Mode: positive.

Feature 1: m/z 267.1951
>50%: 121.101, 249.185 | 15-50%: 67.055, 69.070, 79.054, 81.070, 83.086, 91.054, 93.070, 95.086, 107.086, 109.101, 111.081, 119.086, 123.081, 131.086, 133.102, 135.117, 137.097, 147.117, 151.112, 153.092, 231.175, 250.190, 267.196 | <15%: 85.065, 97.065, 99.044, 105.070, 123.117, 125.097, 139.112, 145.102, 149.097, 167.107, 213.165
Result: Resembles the [M+H-2H2O]+ spectrum of FA 18:2;O3 (m/z 293.2111); the precursor differs by -C2H2. Ion formula C16H27O3+. The scaffold is a hypothesis. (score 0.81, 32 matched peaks). RT = 3.9 min.
Peaks:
67.055 C5H7+
69.070 C5H9+
79.054 C6H7+
81.070 C6H9+
83.086 C6H11+
91.054 C7H7+
93.070 C7H9+
95.086 C7H11+
97.065 C6H9O+
105.070 C8H9+
107.086 C8H11+
109.101 C8H13+
111.081 C7H11O+
119.086 C9H11+
121.101 C9H13+
123.081 C8H11O+
123.117 C9H15+
125.097 C8H13O+
131.086 C10H11+
133.102 C10H13+
135.117 C10H15+
137.097 C9H13O+
145.102 C11H13+
147.117 C11H15+
149.097 C10H13O+
151.112 C10H15O+
213.165 C16H21+ loss of 3 H2O
231.175 C16H23O+ loss of 2 H2O
249.185 C16H25O2+ loss of H2O
267.196 C16H27O3+ (precursor)

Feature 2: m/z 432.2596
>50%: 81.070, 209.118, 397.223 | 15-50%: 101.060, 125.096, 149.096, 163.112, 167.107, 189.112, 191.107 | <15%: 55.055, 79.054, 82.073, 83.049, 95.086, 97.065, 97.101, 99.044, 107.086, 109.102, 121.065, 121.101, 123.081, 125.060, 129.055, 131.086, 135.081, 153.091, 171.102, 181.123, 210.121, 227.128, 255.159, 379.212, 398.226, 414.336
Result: Likely formula C21H34O8 ([M+NH4]+, ion C21H38NO8+). RT = 3.9 min.
Peaks:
55.055 C4H7+
79.054 C6H7+
81.070 C6H9+
83.049 C5H7O+
95.086 C7H11+
97.065 C6H9O+
97.101 C7H13+
99.044 C5H7O2+
101.060 C5H9O2+
107.086 C8H11+
109.102 C8H13+
121.065 C8H9O+
121.101 C9H13+
123.081 C8H11O+
125.060 C7H9O2+
125.096 C8H13O+
129.055 C6H9O3+
131.086 C10H11+
135.081 C9H11O+
149.096 C10H13O+
153.091 C9H13O2+
163.112 C11H15O+
167.107 C10H15O2+
171.102 C9H15O3+
181.123 C11H17O2+
189.112 C9H17O4+
191.107 C12H15O2+
209.118 C12H17O3+
227.128 C12H19O4+
255.159 C14H23O4+
379.212 C21H31O6+ loss of 2 H2O + NH3
397.223 C21H33O7+ loss of H2O + NH3

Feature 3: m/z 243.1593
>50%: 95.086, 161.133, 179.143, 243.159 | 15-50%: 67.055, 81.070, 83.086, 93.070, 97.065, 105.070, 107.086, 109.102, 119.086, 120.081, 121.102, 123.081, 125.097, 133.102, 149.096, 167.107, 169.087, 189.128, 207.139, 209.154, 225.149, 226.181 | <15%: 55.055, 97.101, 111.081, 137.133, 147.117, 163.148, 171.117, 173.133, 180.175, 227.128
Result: Level 3: related to the [M+H]+ ion of Dodecanedioic acid, O=C(O)CCCCCCCCCCC(=O)O, with +C (+12.0000 Da). Likely C13H22O4, observed as [M+H]+. The scaffold is a hypothesis. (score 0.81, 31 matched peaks). RT = 4.0 min.
Peaks:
55.055 C4H7+
67.055 C5H7+
81.070 C6H9+
83.086 C6H11+
93.070 C7H9+
95.086 C7H11+
97.065 C6H9O+
97.101 C7H13+
105.070 C8H9+
107.086 C8H11+
109.102 C8H13+
111.081 C7H11O+
119.086 C9H11+
121.102 C9H13+
123.081 C8H11O+
125.097 C8H13O+
133.102 C10H13+
137.133 C10H17+
147.117 C11H15+ loss of C2H8O4
161.133 C12H17+ loss of CH6O4
171.117 C13H15+ loss of H8O4
179.143 C12H19O+ loss of CH2O2 + H2O
189.128 C13H17O+ loss of 3 H2O
207.139 C13H19O2+ loss of 2 H2O
225.149 C13H21O3+ loss of H2O
243.159 C13H23O4+ (precursor)

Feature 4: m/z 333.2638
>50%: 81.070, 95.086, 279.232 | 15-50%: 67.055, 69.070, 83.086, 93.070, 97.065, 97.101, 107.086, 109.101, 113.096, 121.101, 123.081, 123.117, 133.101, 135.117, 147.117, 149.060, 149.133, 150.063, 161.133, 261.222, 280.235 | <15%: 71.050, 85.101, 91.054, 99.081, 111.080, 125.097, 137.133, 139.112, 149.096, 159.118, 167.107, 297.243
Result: Likely formula C18H36O5 ([M+H]+, ion C18H37O5+). Class: Fatty Acyls. RT = 4.1 min.
Chance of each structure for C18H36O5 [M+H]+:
CCCCCC(O)C(O)CC(O)CCCCCCCCC(=O)O (in silico): 5%
9,10,13-trihydroxystearic acid, CCCCCC(O)CCC(O)C(O)CCCCCCCC(=O)O: 4%
9,12,13-trihydroxyoctadecanoic acid, CCCCCC(O)C(O)CCC(O)CCCCCCCC(=O)O (in silico): 3%
none of these: 88%
Peaks:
67.055 C5H7+
69.070 C5H9+
71.050 C4H7O+
81.070 C6H9+
83.086 C6H11+
85.101 C6H13+
91.054 C7H7+
93.070 C7H9+
95.086 C7H11+
97.065 C6H9O+
97.101 C7H13+
99.081 C6H11O+
107.086 C8H11+
109.101 C8H13+
111.080 C7H11O+
113.096 C7H13O+
121.101 C9H13+
123.081 C8H11O+
123.117 C9H15+
125.097 C8H13O+
133.101 C10H13+
135.117 C10H15+
137.133 C10H17+
139.112 C9H15O+
147.117 C11H15+
149.096 C10H13O+
149.133 C11H17+
159.118 C12H15+
161.133 C12H17+
167.107 C10H15O2+
261.222 C18H29O+ loss of H8O4
279.232 C18H31O2+ loss of 3 H2O
297.243 C18H33O3+ loss of 2 H2O

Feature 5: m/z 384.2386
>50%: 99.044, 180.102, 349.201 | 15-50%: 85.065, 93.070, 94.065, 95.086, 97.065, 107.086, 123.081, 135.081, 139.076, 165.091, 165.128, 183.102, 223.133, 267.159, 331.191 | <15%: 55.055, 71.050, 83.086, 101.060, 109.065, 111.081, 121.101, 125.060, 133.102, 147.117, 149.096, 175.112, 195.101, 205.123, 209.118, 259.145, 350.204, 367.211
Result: The ion is C20H34NO6+. RT = 4.1 min.
Peaks:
55.055 C4H7+
71.050 C4H7O+
83.086 C6H11+
85.065 C5H9O+
93.070 C7H9+
95.086 C7H11+
97.065 C6H9O+
99.044 C5H7O2+
101.060 C5H9O2+
107.086 C8H11+
109.065 C7H9O+
111.081 C7H11O+
121.101 C9H13+
123.081 C8H11O+
125.060 C7H9O2+
133.102 C10H13+
135.081 C9H11O+
139.076 C8H11O2+
147.117 C11H15+
149.096 C10H13O+
165.091 C10H13O2+
165.128 C11H17O+
175.112 C12H15O+
180.102 C10H14NO2+
183.102 C10H15O3+
195.101 C11H15O3+
205.123 C13H17O2+
209.118 C12H17O3+
223.133 C13H19O3+
267.159 C15H23O4+
331.191 C20H27O4+ loss of 2 H2O + NH3
349.201 C20H29O5+ loss of H2O + NH3
367.211 C20H31O6+ loss of NH3

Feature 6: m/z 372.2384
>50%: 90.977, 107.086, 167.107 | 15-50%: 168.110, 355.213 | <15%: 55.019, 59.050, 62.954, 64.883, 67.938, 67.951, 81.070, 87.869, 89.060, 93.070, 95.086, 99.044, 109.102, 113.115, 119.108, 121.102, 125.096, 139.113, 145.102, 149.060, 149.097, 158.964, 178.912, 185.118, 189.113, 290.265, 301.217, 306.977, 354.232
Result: Likely formula C19H30O6 ([M+NH4]+, ion C19H34NO6+). RT = 4.4 min.
Peaks:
55.019 C3H3O+
59.050 C3H7O+
81.070 C6H9+
89.060 C4H9O2+
93.070 C7H9+
95.086 C7H11+
99.044 C5H7O2+
107.086 C8H11+
109.102 C8H13+
121.102 C9H13+
125.096 C8H13O+
139.113 C9H15O+
145.102 C11H13+
149.060 C9H9O2+
149.097 C10H13O+
167.107 C10H15O2+
185.118 C10H17O3+
189.113 C9H17O4+
355.213 C19H31O6+ loss of NH3

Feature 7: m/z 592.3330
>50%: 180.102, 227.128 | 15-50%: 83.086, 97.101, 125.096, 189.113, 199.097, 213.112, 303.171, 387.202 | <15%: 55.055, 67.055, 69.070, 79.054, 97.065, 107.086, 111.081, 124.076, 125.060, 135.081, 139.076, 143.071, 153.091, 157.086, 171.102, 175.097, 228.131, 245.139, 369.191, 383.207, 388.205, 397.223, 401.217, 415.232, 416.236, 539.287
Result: The ion is C28H50NO12+. RT = 4.5 min.
Peaks:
55.055 C4H7+
67.055 C5H7+
69.070 C5H9+
83.086 C6H11+
97.101 C7H13+
107.086 C8H11+
111.081 C7H11O+
125.060 C7H9O2+
125.096 C8H13O+
139.076 C8H11O2+
143.071 C7H11O3+
153.091 C9H13O2+
157.086 C8H13O3+
171.102 C9H15O3+
175.097 C8H15O4+
180.102 C10H14NO2+
189.113 C9H17O4+
199.097 C10H15O4+
213.112 C11H17O4+
227.128 C12H19O4+
245.139 C12H21O5+
369.191 C19H29O7+
383.207 C20H31O7+
387.202 C19H31O8+
397.223 C21H33O7+
401.217 C20H33O8+

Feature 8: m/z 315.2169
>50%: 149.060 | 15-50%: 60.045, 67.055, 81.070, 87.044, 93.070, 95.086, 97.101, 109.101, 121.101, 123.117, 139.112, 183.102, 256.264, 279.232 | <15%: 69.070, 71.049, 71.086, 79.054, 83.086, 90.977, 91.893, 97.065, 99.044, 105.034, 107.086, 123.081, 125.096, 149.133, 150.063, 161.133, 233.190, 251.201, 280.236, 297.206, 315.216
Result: Likely formula C17H30O5 ([M+H]+, ion C17H31O5+). RT = 4.6 min.
Peaks:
67.055 C5H7+
69.070 C5H9+
71.049 C4H7O+
71.086 C5H11+
79.054 C6H7+
81.070 C6H9+
83.086 C6H11+
87.044 C4H7O2+
93.070 C7H9+
95.086 C7H11+
97.065 C6H9O+
97.101 C7H13+
99.044 C5H7O2+
105.034 C7H5O+
107.086 C8H11+
109.101 C8H13+
121.101 C9H13+
123.081 C8H11O+
123.117 C9H15+
125.096 C8H13O+
139.112 C9H15O+
149.060 C9H9O2+
149.133 C11H17+
161.133 C12H17+
183.102 C10H15O3+
233.190 C16H25O+ loss of CH6O4
251.201 C16H27O2+ loss of CH2O2 + H2O
297.206 C17H29O4+ loss of H2O
315.216 C17H31O5+ (precursor)

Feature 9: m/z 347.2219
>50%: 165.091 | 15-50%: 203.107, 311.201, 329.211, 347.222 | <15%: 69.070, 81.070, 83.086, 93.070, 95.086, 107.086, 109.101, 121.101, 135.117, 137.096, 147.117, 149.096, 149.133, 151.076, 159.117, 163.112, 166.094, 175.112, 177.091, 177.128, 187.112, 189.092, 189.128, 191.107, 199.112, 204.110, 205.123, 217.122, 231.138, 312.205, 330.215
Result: Likely formula C21H30O4 ([M+H]+, ion C21H31O4+). RT = 4.8 min.
Chance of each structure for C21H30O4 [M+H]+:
Cc1c(C)c2c(c(C)c1O)C=CC(C)(CCCC(C)CCC(=O)O)O2 (in silico): 13%
none of these: 87%
Peaks:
69.070 C5H9+
81.070 C6H9+
93.070 C7H9+
95.086 C7H11+
107.086 C8H11+
121.101 C9H13+
135.117 C10H15+
137.096 C9H13O+
149.096 C10H13O+
151.076 C9H11O2+
159.117 C12H15+
163.112 C11H15O+
165.091 C10H13O2+
175.112 C12H15O+
177.091 C11H13O2+
177.128 C12H17O+
189.092 C12H13O2+
189.128 C13H17O+
191.107 C12H15O2+
199.112 C14H15O+
203.107 C13H15O2+
205.123 C13H17O2+
217.122 C14H17O2+
231.138 C15H19O2+
311.201 C21H27O2+ loss of 2 H2O
329.211 C21H29O3+ loss of H2O
347.222 C21H31O4+ (precursor)

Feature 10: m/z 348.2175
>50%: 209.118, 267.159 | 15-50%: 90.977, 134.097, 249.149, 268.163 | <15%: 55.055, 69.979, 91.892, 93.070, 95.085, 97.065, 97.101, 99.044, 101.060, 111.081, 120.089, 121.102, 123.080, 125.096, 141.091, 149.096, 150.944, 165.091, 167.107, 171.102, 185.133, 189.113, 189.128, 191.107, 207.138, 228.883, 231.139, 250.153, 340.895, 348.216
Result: The ion is C20H30NO4+. RT = 4.9 min.
Peaks:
55.055 C4H7+
93.070 C7H9+
95.085 C7H11+
97.065 C6H9O+
97.101 C7H13+
99.044 C5H7O2+
101.060 C5H9O2+
111.081 C7H11O+
121.102 C9H13+
123.080 C8H11O+
125.096 C8H13O+
134.097 C9H12N+
141.091 C8H13O2+
149.096 C10H13O+
165.091 C10H13O2+
167.107 C10H15O2+
171.102 C9H15O3+
185.133 C14H17+
189.113 C9H17O4+
189.128 C13H17O+
191.107 C12H15O2+
207.138 C13H19O2+
209.118 C12H17O3+
231.139 C15H19O2+
249.149 C15H21O3+ loss of C5H9NO
267.159 C15H23O4+ loss of C5H7N
348.216 C20H30NO4+ (precursor)

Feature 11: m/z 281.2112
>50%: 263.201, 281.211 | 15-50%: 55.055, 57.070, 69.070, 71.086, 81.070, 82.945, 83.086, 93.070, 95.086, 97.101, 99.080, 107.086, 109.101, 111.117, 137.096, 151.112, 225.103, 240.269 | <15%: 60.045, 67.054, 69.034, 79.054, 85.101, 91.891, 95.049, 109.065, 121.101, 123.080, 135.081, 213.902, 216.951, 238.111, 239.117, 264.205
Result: The ion is C17H29O3+. RT = 4.9 min.
Peaks:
55.055 C4H7+
57.070 C4H9+
67.054 C5H7+
69.034 C4H5O+
69.070 C5H9+
71.086 C5H11+
79.054 C6H7+
81.070 C6H9+
83.086 C6H11+
85.101 C6H13+
93.070 C7H9+
95.049 C6H7O+
95.086 C7H11+
97.101 C7H13+
99.080 C6H11O+
107.086 C8H11+
109.065 C7H9O+
109.101 C8H13+
111.117 C8H15+
121.101 C9H13+
123.080 C8H11O+
135.081 C9H11O+
137.096 C9H13O+
151.112 C10H15O+
263.201 C17H27O2+ loss of H2O
281.211 C17H29O3+ (precursor)

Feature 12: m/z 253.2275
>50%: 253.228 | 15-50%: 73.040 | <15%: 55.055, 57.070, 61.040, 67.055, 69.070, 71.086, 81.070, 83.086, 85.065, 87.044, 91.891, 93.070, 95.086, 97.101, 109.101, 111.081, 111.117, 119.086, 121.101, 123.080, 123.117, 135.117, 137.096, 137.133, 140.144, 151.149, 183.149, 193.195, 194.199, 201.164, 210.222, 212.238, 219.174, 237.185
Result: The ion is C15H29N2O+. RT = 5.0 min.
Peaks:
55.055 C4H7+
57.070 C4H9+
67.055 C5H7+
69.070 C5H9+
71.086 C5H11+
73.040 C2H5N2O+
81.070 C6H9+
83.086 C6H11+
85.065 C5H9O+
93.070 C7H9+
95.086 C7H11+
97.101 C7H13+
109.101 C8H13+
111.081 C7H11O+
111.117 C8H15+
119.086 C9H11+
121.101 C9H13+
123.080 C8H11O+
123.117 C9H15+
135.117 C10H15+
137.096 C9H13O+
137.133 C10H17+
140.144 C9H18N+
151.149 C11H19+
183.149 C10H19N2O+ loss of C5H10
193.195 C14H25+ loss of CH4N2O
210.222 C14H28N+ loss of HNCO
253.228 C15H29N2O+ (precursor)

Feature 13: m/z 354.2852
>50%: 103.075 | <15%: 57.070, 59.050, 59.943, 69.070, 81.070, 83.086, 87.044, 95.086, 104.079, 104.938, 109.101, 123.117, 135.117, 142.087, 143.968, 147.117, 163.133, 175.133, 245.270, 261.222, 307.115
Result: Likely formula C17H36O6 ([M+NH4]+, ion C17H40NO6+). Class: Organooxygen compounds. RT = 5.0 min.
Chance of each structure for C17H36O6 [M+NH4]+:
CCCCOCCOCCOCOCCOCCOCCCC: 42%
none of these: 58%
Peaks:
59.050 C3H7O+
81.070 C6H9+
87.044 C4H7O2+
95.086 C7H11+
103.075 C5H11O2+
123.117 C9H15+

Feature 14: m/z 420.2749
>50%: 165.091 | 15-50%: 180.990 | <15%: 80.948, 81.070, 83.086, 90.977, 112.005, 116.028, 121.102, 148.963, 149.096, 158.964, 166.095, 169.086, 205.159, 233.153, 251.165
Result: The ion is C24H38NO5+. RT = 5.2 min.
Peaks:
81.070 C6H9+
149.096 C10H13O+
165.091 C10H13O2+
169.086 C9H13O3+
205.159 C14H21O+
233.153 C15H21O2+
251.165 C15H23O3+

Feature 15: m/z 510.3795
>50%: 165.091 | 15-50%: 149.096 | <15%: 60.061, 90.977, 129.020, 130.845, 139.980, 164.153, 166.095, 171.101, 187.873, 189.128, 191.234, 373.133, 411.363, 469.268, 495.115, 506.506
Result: Unassigned. RT = 5.3 min

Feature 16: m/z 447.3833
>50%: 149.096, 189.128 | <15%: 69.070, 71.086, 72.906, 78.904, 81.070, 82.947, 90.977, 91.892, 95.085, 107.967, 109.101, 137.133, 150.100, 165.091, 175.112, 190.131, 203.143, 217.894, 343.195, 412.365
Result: Likely formula C29H50O3 ([M+H]+, ion C29H51O3+). Class: Prenol lipids. RT = 5.3 min.
Chance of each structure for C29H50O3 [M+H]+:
13-hydroxy-alpha-tocopherol, Cc1c(C)c2c(c(C)c1O)CCC(C)(CCCC(C)CCCC(C)CCCC(C)CO)O2: 7%
Cc1c(C)c2c(c(C)c1O)CCC(C)(CCCC(C)CCCC(C)CCCC(C)(C)O)O2: 5%
Tocopherylquinone, CC1=C(C)C(=O)C(CCC(C)(O)CCCC(C)CCCC(C)CCCC(C)C)=C(C)C1=O: 3%
none of these: 85%
Peaks:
69.070 C5H9+
95.085 C7H11+
109.101 C8H13+
149.096 C10H13O+
165.091 C10H13O2+
175.112 C12H15O+
189.128 C13H17O+
203.143 C14H19O+

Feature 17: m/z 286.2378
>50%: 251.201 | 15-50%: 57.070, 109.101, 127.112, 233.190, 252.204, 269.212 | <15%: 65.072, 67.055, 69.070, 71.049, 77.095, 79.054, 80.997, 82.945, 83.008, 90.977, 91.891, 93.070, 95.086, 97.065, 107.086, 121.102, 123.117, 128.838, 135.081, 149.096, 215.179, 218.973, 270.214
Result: The ion is C16H32NO3+. RT = 5.4 min.
Peaks:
57.070 C4H9+
67.055 C5H7+
69.070 C5H9+
71.049 C4H7O+
79.054 C6H7+
80.997 C4HO2+
93.070 C7H9+
95.086 C7H11+
97.065 C6H9O+
107.086 C8H11+
109.101 C8H13+
121.102 C9H13+
123.117 C9H15+
127.112 C8H15O+
135.081 C9H11O+
149.096 C10H13O+
215.179 C16H23+ loss of H9NO3
233.190 C16H25O+ loss of 2 H2O + NH3
251.201 C16H27O2+ loss of H2O + NH3
269.212 C16H29O3+ loss of NH3

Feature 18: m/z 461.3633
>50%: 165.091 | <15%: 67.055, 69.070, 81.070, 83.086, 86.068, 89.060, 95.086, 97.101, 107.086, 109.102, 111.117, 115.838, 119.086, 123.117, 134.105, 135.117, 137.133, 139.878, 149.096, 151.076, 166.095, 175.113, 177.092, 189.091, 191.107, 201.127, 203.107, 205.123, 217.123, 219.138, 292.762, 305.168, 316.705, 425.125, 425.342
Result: The ion is C29H49O4+. Class: Prenol lipids. RT = 5.5 min.
Peaks:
69.070 C5H9+
81.070 C6H9+
83.086 C6H11+
95.086 C7H11+
109.102 C8H13+
119.086 C9H11+
123.117 C9H15+
135.117 C10H15+
137.133 C10H17+
149.096 C10H13O+
165.091 C10H13O2+
177.092 C11H13O2+
191.107 C12H15O2+
203.107 C13H15O2+
205.123 C13H17O2+
217.123 C14H17O2+

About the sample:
Species: Homo sapiens
Mass spectrometer: Q Exactive
Study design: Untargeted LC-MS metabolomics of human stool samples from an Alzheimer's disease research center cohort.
This injection: material: stool
Title: U19 Stanford ADRC Samples
Keywords: metabolomics, stool samples
